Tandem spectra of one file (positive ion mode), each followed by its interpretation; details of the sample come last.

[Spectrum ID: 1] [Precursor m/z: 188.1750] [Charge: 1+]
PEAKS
72.0811 | 1000 C4H10N+
100.0756 | 679 C5H10NO+ (*CCCNC(C)=O)
171.1488 | 566 C9H19N2O+ loss of NH3
188.1753 | 552 C9H22N3O+ precursor
114.0911 | 241 C6H12NO+ (*CCCCNC(C)=O)
58.0656 | 144 C3H8N+
117.1019 | 86 C5H13N2O+ loss of C4H9N
112.1118 | 72 C7H14N+ loss of C2H8N2O
131.1176 | 55 C6H15N2O+ (*NCCCCNC(C)=O)
72.0447 | 25
84.0809 | 23
143.1176 | 14
170.1646 | 12
N8-Acetylspermidine, CC(=O)NCCCCNCCCN; C9H21N3O, [M+H]+. No standard was run. Class: Carboximidic acids and derivatives. Estimated probability 0.95. RT 0.8 min.
Possible structures for C9H21N3O [M+H]+ (probability): N8-Acetylspermidine, CC(=O)NCCCCNCCCN 0.95; not listed 0.05

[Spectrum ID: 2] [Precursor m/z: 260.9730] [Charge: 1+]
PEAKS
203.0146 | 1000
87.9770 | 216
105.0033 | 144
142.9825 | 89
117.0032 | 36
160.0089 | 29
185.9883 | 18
No annotation. RT 0.8 min.

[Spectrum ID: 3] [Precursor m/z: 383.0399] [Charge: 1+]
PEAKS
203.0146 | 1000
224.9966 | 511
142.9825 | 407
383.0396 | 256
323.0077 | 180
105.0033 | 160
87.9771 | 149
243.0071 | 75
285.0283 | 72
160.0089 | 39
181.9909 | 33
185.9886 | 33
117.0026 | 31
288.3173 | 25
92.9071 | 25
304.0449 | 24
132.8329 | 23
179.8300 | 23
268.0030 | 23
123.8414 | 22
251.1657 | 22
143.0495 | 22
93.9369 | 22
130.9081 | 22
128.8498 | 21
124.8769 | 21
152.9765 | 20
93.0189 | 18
No confident match or formula. RT 0.8 min.

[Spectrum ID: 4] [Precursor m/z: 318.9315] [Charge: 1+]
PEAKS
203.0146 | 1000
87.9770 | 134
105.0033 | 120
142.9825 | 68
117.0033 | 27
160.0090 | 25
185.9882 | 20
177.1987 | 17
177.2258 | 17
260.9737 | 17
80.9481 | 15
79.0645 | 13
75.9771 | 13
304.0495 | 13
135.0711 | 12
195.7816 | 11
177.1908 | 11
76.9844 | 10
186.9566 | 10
Not annotated. RT 0.8 min.

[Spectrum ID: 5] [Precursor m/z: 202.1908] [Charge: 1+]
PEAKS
100.0755 | 1000 C5H10NO+
86.0965 | 570 C5H12N+
202.1908 | 266 C10H24N3O+ precursor
185.1643 | 116 C10H21N2O+ loss of NH3
117.1019 | 35
72.0810 | 31
72.0446 | 20
69.0304 | 10
C10H24N3O+; most likely C10H23N3O as [M+H]+. No structure assigned. Estimated probability 0.92. RT 0.8 min.
Possible structures for C10H23N3O [M+H]+ (probability): CC(=O)NCCCNCCCCCN (in silico) 0.20; not listed 0.80

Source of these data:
This injection: run type: pooled QC; method: positive ionization, MS/MS, C18 HPLC-HRMS
Study: Comparative metabolomics with Metaboseek reveals functions of peroxisomal alpha-oxidation in C. elegans
Repository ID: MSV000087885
